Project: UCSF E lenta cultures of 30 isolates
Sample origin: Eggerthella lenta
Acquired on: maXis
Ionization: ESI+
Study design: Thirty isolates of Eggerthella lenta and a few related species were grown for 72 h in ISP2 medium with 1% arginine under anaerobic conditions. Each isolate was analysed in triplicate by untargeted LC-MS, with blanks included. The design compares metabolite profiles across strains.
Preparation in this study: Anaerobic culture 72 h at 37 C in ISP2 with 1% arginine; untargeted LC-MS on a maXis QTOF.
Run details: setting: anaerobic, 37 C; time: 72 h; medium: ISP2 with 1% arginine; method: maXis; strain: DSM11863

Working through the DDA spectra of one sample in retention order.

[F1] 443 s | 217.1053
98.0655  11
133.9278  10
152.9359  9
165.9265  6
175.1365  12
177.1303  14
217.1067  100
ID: Not annotated.

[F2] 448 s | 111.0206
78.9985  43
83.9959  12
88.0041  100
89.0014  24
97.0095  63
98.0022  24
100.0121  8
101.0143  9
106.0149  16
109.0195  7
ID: Unknown.

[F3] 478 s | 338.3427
83.0857  17 [C6H11+]
97.1006  17 [C7H13+]
111.1166  11 [C8H15+]
114.0927  9
121.1010  8 [C9H13+]
128.1068  15 [C7H14NO+]
149.1343  9
303.3056  15 [C22H39+ (H2O + NH3 lost)]
321.3159  34 [C22H41O+ (NH3 lost)]
338.3430  100 [C22H44NO+ precursor]
ID: Likely formula C22H43NO ([M+H]+, ion C22H44NO+). Class: Fatty Acyls. Estimated probability 0.96.

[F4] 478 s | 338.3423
81.0707  9 [C6H9+]
83.0859  12 [C6H11+]
95.0862  9 [C7H11+]
97.1018  17 [C7H13+]
111.1170  11 [C8H15+]
114.0913  9 [C6H12NO+]
135.1158  11
303.3078  13
321.3140  32 [C22H41O+ (NH3 lost)]
338.3422  100 [C22H44NO+ precursor]
ID: Likely formula C22H43NO ([M+H]+, ion C22H44NO+). Class: Fatty Acyls. Estimated probability 0.97.

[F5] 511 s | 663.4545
251.0459  26
327.0772  54 [C18H16O4P+]
383.1409  67 [C22H24O4P+]
439.2060  96 [C26H32O4P+]
440.2099  32
495.2662  77 [C30H40O4P+ (C12H24 lost)]
551.3284  51 [C34H48O4P+ (C8H16 lost)]
607.3893  100 [C38H56O4P+ (C4H8 lost)]
608.3930  40
663.4531  95 [C42H64O4P+ precursor]
ID: [M+H]+ of C42H63O4P. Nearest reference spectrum Tris(2,4-di-tert-butylphenyl)phosphate, CC(C)(C)c1ccc(OP(=O)(Oc2ccc(C(C)(C)C)cc2C(C)(C)C)Oc2ccc(C(C)(C)C)cc2C(C)(C)C)c(C(C)(C)C)c1; the fit is partial, so an isomer is as likely. (Organic acids and derivatives / Organic phosphoric acids and derivatives)

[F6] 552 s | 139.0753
97.0648  11 [C6H9O+ (C2H2O lost)]
111.0802  7 [C7H11O+ (CO lost)]
116.9711  5
121.0312  7
121.1012  5
139.0750  100 [C8H11O2+ precursor]
ID: The ion is C8H11O2+. Estimated probability 0.98.
Ranked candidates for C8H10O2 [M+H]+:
- 4% Creosol, COc1cc(C)ccc1O
- 4% Anisyl alcohol, COc1ccc(CO)cc1
- 4% O-Dimethoxybenzene, COc1ccccc1OC
- 3% 4-Hydroxyphenylethanol, OCCc1ccc(O)cc1
- 85% none of these

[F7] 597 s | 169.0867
81.0702  18 [C6H9+ (C3H4O3 lost)]
93.0699  22 [C7H9+ (C2H4O3 lost)]
109.0652  84 [C7H9O+ (C2H4O2 lost)]
111.0448  32 [C6H7O2+ (C3H6O lost)]
111.0795  20
125.0725  10
127.0777  20
141.0889  29
151.0626  11
169.0861  100 [C9H13O3+ precursor]
ID: The ion is C9H13O3+. Estimated probability 0.98.
Ranked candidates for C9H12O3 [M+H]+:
- 17% (3-methyl-2-oxocyclohex-3-en-1-yl) acetate, CC(=O)OC1CCC=C(C)C1=O
- 10% [(1S,3S,6R)-2-oxo-3-bicyclo[4.1.0]heptanyl] acetate, CC(=O)OC1CCC2CC2C1=O
- 9% (2,3-dimethyl-4-oxocyclopent-2-en-1-yl) acetate, CC(=O)OC1CC(=O)C(C)=C1C
- 4% 3,5-dimethyl-5-(2-oxopropyl)furan-2-one, CC(=O)CC1(C)C=C(C)C(=O)O1
- 60% none of these
